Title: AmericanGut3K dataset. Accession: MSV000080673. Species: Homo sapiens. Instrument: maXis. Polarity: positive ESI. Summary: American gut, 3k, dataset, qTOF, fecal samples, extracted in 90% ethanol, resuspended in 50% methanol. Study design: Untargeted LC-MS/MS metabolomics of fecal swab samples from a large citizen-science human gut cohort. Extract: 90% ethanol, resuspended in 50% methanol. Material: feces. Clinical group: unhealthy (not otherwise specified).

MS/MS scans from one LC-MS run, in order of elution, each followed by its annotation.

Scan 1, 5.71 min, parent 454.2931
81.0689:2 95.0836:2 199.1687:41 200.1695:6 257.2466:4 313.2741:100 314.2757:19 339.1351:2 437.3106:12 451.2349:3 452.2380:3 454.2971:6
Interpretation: Lipid: LPE 16:0 (C21H44NO7P, [M+H]+).
Assigned peaks: 199.1687: C12H23O2+ | 313.2741: C19H37O3+ | 454.2971: C21H45NO7P+ precursor

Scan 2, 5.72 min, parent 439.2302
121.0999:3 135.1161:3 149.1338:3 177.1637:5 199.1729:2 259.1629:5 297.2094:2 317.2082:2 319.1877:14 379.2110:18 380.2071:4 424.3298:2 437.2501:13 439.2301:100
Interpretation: Likely formula C21H36O8 ([M+Na]+, ion C21H36NaO8+). (p = 0.94).
Assigned peaks: 121.0999: C9H13+ | 135.1161: C10H15+ | 177.1637: C13H21+ | 317.2082: C18H30NaO3+ | 379.2110: C21H31O6+ (H5NaO2 lost) | 439.2301: C21H36NaO8+ precursor

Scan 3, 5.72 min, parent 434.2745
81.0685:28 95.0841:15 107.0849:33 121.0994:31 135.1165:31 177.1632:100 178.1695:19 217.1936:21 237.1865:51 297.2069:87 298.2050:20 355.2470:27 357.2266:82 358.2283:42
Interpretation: Likely formula C21H36O8 ([M+NH4]+, ion C21H40NO8+). (p = 0.97).
Assigned peaks: 107.0849: C8H11+ | 135.1165: C10H15+ | 177.1632: C13H21+ | 217.1936: C16H25+ | 297.2069: C17H29O4+ | 355.2470: C20H35O5+ (CH5NO3 lost) | 357.2266: C19H33O6+ (C2H7NO2 lost)
Ranked candidates for C21H36O8 [M+NH4]+: [7-acetyloxy-4,4-bis(3-acetyloxypropyl)heptyl] acetate, CC(=O)OCCCC(CCCOC(C)=O)(CCCOC(C)=O)CCCOC(C)=O: 7% | [(2S,3S,4R)-2,3,4-triacetyloxytridecyl] acetate, CCCCCCCCCC(OC(C)=O)C(OC(C)=O)C(COC(C)=O)OC(C)=O: 5% | something else: 88%

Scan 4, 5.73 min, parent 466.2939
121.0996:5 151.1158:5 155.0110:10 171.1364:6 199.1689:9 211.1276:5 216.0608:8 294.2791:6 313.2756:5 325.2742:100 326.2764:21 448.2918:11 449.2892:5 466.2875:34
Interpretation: LPE 17:1, C22H44NO7P, [M+H]+; lysophosphatidylethanolamine by its class-specific fragments.
Assigned peaks: 155.0110: C3H8O5P+ | 199.1689: C12H23O2+ | 294.2791: C19H36NO+ | 325.2742: C20H37O3+ | 466.2875: C22H45NO7P+ precursor

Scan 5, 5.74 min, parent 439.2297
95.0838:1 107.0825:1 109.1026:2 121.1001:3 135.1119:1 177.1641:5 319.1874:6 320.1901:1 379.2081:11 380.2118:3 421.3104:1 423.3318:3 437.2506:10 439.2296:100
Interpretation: Likely formula C21H36O8 ([M+Na]+, ion C21H36NaO8+). (p = 0.97).
Assigned peaks: 121.1001: C9H13+ | 177.1641: C13H21+ | 319.1874: C17H28NaO4+ | 379.2081: C19H32NaO6+ (C2H4O2 lost) | 439.2296: C21H36NaO8+ precursor

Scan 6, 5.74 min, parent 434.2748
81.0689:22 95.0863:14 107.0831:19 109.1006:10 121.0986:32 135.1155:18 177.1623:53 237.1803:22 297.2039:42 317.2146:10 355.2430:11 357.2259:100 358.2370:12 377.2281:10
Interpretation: Likely formula C21H36O8 ([M+NH4]+, ion C21H40NO8+). Likely class: Carboxylic acids and derivatives. (p = 0.98).
Assigned peaks: 81.0689: C6H9+ | 95.0863: C7H11+ | 109.1006: C8H13+ | 135.1155: C10H15+ | 177.1623: C13H21+ | 297.2039: C17H29O4+ | 357.2259: C19H33O6+ (C2H7NO2 lost)
Ranked candidates for C21H36O8 [M+NH4]+: [7-acetyloxy-4,4-bis(3-acetyloxypropyl)heptyl] acetate, CC(=O)OCCCC(CCCOC(C)=O)(CCCOC(C)=O)CCCOC(C)=O: 7% | [(2S,3S,4R)-2,3,4-triacetyloxytridecyl] acetate, CCCCCCCCCC(OC(C)=O)C(OC(C)=O)C(COC(C)=O)OC(C)=O: 5% | something else: 88%

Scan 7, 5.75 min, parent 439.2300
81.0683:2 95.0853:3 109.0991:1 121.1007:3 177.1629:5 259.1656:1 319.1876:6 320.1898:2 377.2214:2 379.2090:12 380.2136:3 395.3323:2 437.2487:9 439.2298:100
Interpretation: Likely formula C21H36O8 ([M+Na]+, ion C21H36NaO8+). (p = 0.94).
Assigned peaks: 95.0853: C7H11+ | 121.1007: C9H13+ | 177.1629: C13H21+ | 259.1656: C15H24NaO2+ | 379.2090: C19H32NaO6+ (C2H4O2 lost) | 439.2298: C21H36NaO8+ precursor

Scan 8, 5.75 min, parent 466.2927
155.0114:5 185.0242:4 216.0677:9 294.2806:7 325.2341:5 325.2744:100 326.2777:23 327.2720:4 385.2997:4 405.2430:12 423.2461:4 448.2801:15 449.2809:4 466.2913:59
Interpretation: Level 3: LPE 17:1 | C22H44NO7P | [M+H]+.
Assigned peaks: 325.2744: C20H37O3+ | 448.2801: C22H43NO6P+ (H2O lost) | 466.2913: C22H45NO7P+ precursor

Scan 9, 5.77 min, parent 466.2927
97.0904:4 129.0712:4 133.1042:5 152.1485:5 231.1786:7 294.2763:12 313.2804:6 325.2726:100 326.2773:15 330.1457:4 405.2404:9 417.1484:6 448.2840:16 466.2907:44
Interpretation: Level 3: LPE 17:1 | C22H44NO7P | [M+H]+. The chain is known only by its carbons and double bonds.
Assigned peaks: 325.2726: C20H37O3+ | 405.2404: C20H38O6P+ (C2H7NO lost) | 448.2840: C22H43NO6P+ (H2O lost) | 466.2907: C22H45NO7P+ precursor

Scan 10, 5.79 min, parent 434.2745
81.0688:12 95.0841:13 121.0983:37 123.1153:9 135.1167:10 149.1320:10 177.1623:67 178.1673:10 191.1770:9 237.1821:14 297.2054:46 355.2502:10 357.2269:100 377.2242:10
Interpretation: Likely formula C21H36O8 ([M+NH4]+, ion C21H40NO8+). (p = 0.96).
Assigned peaks: 81.0688: C6H9+ | 135.1167: C10H15+ | 149.1320: C11H17+ | 177.1623: C13H21+ | 297.2054: C17H29O4+ | 357.2269: C19H33O6+ (C2H7NO2 lost)
Ranked candidates for C21H36O8 [M+NH4]+: [7-acetyloxy-4,4-bis(3-acetyloxypropyl)heptyl] acetate, CC(=O)OCCCC(CCCOC(C)=O)(CCCOC(C)=O)CCCOC(C)=O: 7% | [(2S,3S,4R)-2,3,4-triacetyloxytridecyl] acetate, CCCCCCCCCC(OC(C)=O)C(OC(C)=O)C(COC(C)=O)OC(C)=O: 5% | something else: 88%

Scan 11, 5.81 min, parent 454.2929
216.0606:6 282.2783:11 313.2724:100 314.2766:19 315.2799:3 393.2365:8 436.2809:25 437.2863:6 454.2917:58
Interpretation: [M+H]+ of LPE 16:0, C21H44NO7P (rule-based lipid annotation).
Assigned peaks: 282.2783: C18H36NO+ | 313.2724: C19H37O3+ | 436.2809: C21H43NO6P+ (H2O lost) | 454.2917: C21H45NO7P+ precursor

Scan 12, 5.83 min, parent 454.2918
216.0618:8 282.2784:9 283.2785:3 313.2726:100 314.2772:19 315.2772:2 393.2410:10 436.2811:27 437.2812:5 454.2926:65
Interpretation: LPE 16:0, C21H44NO7P, [M+H]+; lysophosphatidylethanolamine by its class-specific fragments.
Assigned peaks: 216.0618: C5H15NO6P+ | 282.2784: C18H36NO+ | 313.2726: C19H37O3+ | 393.2410: C19H38O6P+ (C2H7NO lost) | 436.2811: C21H43NO6P+ (H2O lost) | 454.2926: C21H45NO7P+ precursor

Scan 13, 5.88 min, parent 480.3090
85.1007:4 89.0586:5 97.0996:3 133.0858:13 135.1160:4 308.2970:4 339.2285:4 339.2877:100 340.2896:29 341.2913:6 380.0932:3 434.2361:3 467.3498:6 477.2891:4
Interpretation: LPE 18:1, C23H46NO7P, [M+H]+; lysophosphatidylethanolamine by its class-specific fragments.
Assigned peaks: 89.0586: C4H9O2+ | 133.0858: C6H13O3+ | 135.1160: C10H15+ | 339.2285: C16H36O5P+ | 339.2877: C21H39O3+

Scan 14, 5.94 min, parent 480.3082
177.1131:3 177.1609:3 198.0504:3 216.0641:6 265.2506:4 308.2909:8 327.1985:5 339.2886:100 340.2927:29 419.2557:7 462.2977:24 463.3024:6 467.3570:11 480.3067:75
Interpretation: LPE 18:1, C23H46NO7P, [M+H]+; lysophosphatidylethanolamine by its class-specific fragments. The chain is known only by its carbons and double bonds.
Assigned peaks: 339.2886: C21H39O3+ | 419.2557: C21H40O6P+ (C2H7NO lost) | 462.2977: C23H45NO6P+ (H2O lost) | 480.3067: C23H47NO7P+ precursor

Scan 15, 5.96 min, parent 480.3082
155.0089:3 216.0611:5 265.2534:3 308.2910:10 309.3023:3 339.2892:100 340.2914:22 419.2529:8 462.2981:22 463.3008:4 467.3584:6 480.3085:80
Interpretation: Fragments are those of a lysophosphatidylethanolamine. Mass fits LPE 18:1, C23H46NO7P, as [M+H]+.
Assigned peaks: 339.2892: C21H39O3+ | 419.2529: C21H40O6P+ (C2H7NO lost) | 462.2981: C23H45NO6P+ (H2O lost) | 480.3085: C23H47NO7P+ precursor

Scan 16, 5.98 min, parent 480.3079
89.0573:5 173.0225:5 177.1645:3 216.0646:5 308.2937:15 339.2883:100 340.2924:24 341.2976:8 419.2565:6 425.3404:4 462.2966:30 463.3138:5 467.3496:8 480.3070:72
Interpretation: LPE 18:1, C23H46NO7P, [M+H]+; lysophosphatidylethanolamine by its class-specific fragments.
Assigned peaks: 308.2937: C20H38NO+ | 339.2883: C21H39O3+ | 419.2565: C21H40O6P+ (C2H7NO lost) | 462.2966: C23H45NO6P+ (H2O lost) | 480.3070: C23H47NO7P+ precursor

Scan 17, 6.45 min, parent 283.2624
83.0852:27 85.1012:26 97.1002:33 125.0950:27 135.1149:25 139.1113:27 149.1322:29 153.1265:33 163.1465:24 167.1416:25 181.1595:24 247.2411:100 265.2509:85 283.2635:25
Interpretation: The ion is C18H35O2+. (p = 1.00).
Assigned peaks: 83.0852: C6H11+ | 85.1012: C6H13+ | 97.1002: C7H13+ | 125.0950: C8H13O+ | 139.1113: C9H15O+ | 149.1322: C11H17+ | 153.1265: C10H17O+ | 167.1416: C11H19O+ | 247.2411: C18H31+ (2 H2O lost) | 265.2509: C18H33O+ (H2O lost) | 283.2635: C18H35O2+ precursor

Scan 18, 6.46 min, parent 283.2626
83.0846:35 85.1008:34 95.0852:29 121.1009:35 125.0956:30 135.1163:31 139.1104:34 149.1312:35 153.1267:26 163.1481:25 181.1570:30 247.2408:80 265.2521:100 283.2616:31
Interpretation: The ion is C18H35O2+. (p = 1.00).
Assigned peaks: 83.0846: C6H11+ | 85.1008: C6H13+ | 95.0852: C7H11+ | 121.1009: C9H13+ | 125.0956: C8H13O+ | 135.1163: C10H15+ | 139.1104: C9H15O+ | 149.1312: C11H17+ | 153.1267: C10H17O+ | 247.2408: C18H31+ (2 H2O lost) | 265.2521: C18H33O+ (H2O lost) | 283.2616: C18H35O2+ precursor

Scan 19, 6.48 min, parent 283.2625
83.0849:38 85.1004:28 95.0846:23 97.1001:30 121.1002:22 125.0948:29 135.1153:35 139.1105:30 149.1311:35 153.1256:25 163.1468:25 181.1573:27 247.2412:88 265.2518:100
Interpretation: The ion is C18H35O2+. (p = 1.00).
Assigned peaks: 83.0849: C6H11+ | 85.1004: C6H13+ | 95.0846: C7H11+ | 97.1001: C7H13+ | 121.1002: C9H13+ | 125.0948: C8H13O+ | 139.1105: C9H15O+ | 149.1311: C11H17+ | 181.1573: C12H21O+ | 247.2412: C18H31+ (2 H2O lost) | 265.2518: C18H33O+ (H2O lost)

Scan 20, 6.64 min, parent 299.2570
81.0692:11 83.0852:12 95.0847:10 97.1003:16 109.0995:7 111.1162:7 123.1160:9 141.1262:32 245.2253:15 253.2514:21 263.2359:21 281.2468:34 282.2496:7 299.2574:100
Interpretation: The ion is C18H35O3+. Likely class: Fatty Acyls. (p = 1.00).
Assigned peaks: 81.0692: C6H9+ | 83.0852: C6H11+ | 95.0847: C7H11+ | 97.1003: C7H13+ | 111.1162: C8H15+ | 123.1160: C9H15+ | 141.1262: C9H17O+ | 245.2253: C18H29+ (3 H2O lost) | 253.2514: C17H33O+ (CH2O2 lost) | 263.2359: C18H31O+ (2 H2O lost) | 281.2468: C18H33O2+ (H2O lost) | 299.2574: C18H35O3+ precursor

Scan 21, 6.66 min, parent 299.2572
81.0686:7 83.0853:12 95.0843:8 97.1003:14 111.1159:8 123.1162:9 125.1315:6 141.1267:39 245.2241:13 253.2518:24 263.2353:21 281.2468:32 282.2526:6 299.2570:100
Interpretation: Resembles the [M+H]+ spectrum of FA 18:2 (m/z 281.2475); the precursor differs by +H2O. That gives C18H35O3+. The scaffold is a hypothesis.
Assigned peaks: 83.0853: C6H11+ | 95.0843: C7H11+ | 97.1003: C7H13+ | 111.1159: C8H15+ | 123.1162: C9H15+ | 125.1315: C9H17+ | 141.1267: C9H17O+ | 263.2353: C18H31O+ (2 H2O lost) | 281.2468: C18H33O2+ (H2O lost) | 299.2570: C18H35O3+ precursor

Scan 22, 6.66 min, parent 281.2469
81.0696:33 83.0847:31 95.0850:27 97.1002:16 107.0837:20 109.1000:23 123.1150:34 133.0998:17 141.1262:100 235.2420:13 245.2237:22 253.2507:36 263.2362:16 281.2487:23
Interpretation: The ion is C18H33O2+. (p = 1.00).
Assigned peaks: 81.0696: C6H9+ | 83.0847: C6H11+ | 95.0850: C7H11+ | 97.1002: C7H13+ | 109.1000: C8H13+ | 141.1262: C9H17O+ | 235.2420: C17H31+ (CH2O2 lost) | 253.2507: C17H33O+ (CO lost) | 263.2362: C18H31O+ (H2O lost) | 281.2487: C18H33O2+ precursor

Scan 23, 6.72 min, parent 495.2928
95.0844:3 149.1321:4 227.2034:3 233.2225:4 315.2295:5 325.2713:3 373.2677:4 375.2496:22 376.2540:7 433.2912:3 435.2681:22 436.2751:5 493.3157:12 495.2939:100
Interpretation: Likely formula C25H44O8 ([M+Na]+, ion C25H44NaO8+). (p = 0.93).
Assigned peaks: 95.0844: C7H11+ | 149.1321: C11H17+ | 315.2295: C19H32NaO2+ | 375.2496: C21H36NaO4+ | 433.2912: C24H42NaO5+ (CH2O3 lost) | 435.2681: C23H40NaO6+ (C2H4O2 lost) | 495.2939: C25H44NaO8+ precursor

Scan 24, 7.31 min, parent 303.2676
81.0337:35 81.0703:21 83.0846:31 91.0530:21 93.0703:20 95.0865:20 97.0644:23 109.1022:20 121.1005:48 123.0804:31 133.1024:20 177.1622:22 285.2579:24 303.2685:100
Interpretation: The ion is C21H35O+. (p = 1.00).
Assigned peaks: 81.0337: C5H5O+ | 81.0703: C6H9+ | 83.0846: C6H11+ | 91.0530: C7H7+ | 93.0703: C7H9+ | 97.0644: C6H9O+ | 121.1005: C9H13+ | 123.0804: C8H11O+ | 285.2579: C21H33+ (H2O lost) | 303.2685: C21H35O+ precursor
Ranked candidates for C21H34O [M+H]+: 2-[(8Z,11Z)-heptadeca-8,11-dienyl]furan, CCCCCC=CCC=CCCCCCCCc1ccco1: 11% | something else: 89%

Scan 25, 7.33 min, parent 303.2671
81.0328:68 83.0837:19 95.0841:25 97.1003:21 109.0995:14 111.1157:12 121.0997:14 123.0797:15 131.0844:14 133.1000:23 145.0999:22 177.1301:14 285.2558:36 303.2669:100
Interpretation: The ion is C21H35O+. (p = 1.00).
Assigned peaks: 81.0328: C5H5O+ | 97.1003: C7H13+ | 111.1157: C8H15+ | 123.0797: C8H11O+ | 131.0844: C10H11+ | 133.1000: C10H13+ | 145.0999: C11H13+ | 285.2558: C21H33+ (H2O lost) | 303.2669: C21H35O+ precursor
Ranked candidates for C21H34O [M+H]+: 2-[(8Z,11Z)-heptadeca-8,11-dienyl]furan, CCCCCC=CCC=CCCCCCCCc1ccco1: 11% | something else: 89%

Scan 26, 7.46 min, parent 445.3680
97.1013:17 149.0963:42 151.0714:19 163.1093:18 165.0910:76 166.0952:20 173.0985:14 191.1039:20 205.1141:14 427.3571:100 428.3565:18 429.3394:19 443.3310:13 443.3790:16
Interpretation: The ion is C29H49O3+. (p = 0.98).
Assigned peaks: 97.1013: C7H13+ | 149.0963: C10H13O+ | 165.0910: C10H13O2+ | 427.3571: C29H47O2+ (H2O lost)

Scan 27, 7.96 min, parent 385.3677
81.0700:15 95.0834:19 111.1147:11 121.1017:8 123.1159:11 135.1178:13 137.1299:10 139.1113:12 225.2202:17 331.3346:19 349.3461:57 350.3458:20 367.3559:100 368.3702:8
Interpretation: Likely formula C24H48O3 ([M+H]+, ion C24H49O3+). (p = 0.92).
Assigned peaks: 81.0700: C6H9+ | 121.1017: C9H13+ | 123.1159: C9H15+ | 139.1113: C9H15O+ | 225.2202: C15H29O+ | 331.3346: C24H43+ (3 H2O lost) | 349.3461: C24H45O+ (2 H2O lost) | 367.3559: C24H47O2+ (H2O lost)

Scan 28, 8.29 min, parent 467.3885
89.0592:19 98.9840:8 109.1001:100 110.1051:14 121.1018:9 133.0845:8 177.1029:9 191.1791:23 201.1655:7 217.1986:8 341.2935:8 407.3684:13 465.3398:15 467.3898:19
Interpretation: The ion is C32H51O2+. (p = 0.98).
Assigned peaks: 109.1001: C8H13+ | 121.1018: C9H13+ | 191.1791: C14H23+ | 407.3684: C30H47+ (C2H4O2 lost) | 467.3898: C32H51O2+ precursor

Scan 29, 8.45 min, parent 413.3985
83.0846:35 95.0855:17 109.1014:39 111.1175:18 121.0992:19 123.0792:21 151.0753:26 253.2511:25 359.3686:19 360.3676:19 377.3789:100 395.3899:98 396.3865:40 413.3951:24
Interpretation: Likely formula C26H52O3 ([M+H]+, ion C26H53O3+). (p = 0.96).
Assigned peaks: 83.0846: C6H11+ | 95.0855: C7H11+ | 109.1014: C8H13+ | 111.1175: C8H15+ | 123.0792: C8H11O+ | 253.2511: C17H33O+ | 359.3686: C26H47+ (3 H2O lost) | 377.3789: C26H49O+ (2 H2O lost) | 395.3899: C26H51O2+ (H2O lost) | 413.3951: C26H53O3+ precursor

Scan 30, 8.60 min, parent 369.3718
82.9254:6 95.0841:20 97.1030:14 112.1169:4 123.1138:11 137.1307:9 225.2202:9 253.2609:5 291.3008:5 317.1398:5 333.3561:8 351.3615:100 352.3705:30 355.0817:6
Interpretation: The ion is C24H49O2+. (p = 0.98).
Assigned peaks: 225.2202: C15H29O+ | 351.3615: C24H47O+ (H2O lost)

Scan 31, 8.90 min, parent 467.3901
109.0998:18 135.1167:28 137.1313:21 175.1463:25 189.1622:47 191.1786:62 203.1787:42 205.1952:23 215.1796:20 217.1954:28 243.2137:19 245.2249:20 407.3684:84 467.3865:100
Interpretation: The ion is C32H51O2+. (p = 1.00).
Assigned peaks: 135.1167: C10H15+ | 137.1313: C10H17+ | 189.1622: C14H21+ | 191.1786: C14H23+ | 203.1787: C15H23+ | 205.1952: C15H25+ | 215.1796: C16H23+ | 217.1954: C16H25+ | 245.2249: C18H29+ | 407.3684: C30H47+ (C2H4O2 lost) | 467.3865: C32H51O2+ precursor

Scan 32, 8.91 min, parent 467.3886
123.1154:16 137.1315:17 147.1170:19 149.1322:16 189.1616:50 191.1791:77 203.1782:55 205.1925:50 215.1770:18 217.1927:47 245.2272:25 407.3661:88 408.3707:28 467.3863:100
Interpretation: The ion is C32H51O2+. (p = 1.00).
Assigned peaks: 137.1315: C10H17+ | 147.1170: C11H15+ | 149.1322: C11H17+ | 191.1791: C14H23+ | 203.1782: C15H23+ | 245.2272: C18H29+ | 407.3661: C30H47+ (C2H4O2 lost) | 467.3863: C32H51O2+ precursor

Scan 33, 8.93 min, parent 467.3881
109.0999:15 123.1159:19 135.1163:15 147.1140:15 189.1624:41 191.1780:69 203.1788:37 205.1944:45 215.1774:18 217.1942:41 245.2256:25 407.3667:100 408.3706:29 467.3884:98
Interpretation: The ion is C32H51O2+. Likely class: Prenol lipids. (p = 1.00).
Assigned peaks: 109.0999: C8H13+ | 123.1159: C9H15+ | 135.1163: C10H15+ | 189.1624: C14H21+ | 191.1780: C14H23+ | 203.1788: C15H23+ | 205.1944: C15H25+ | 217.1942: C16H25+ | 245.2256: C18H29+ | 407.3667: C30H47+ (C2H4O2 lost) | 467.3884: C32H51O2+ precursor
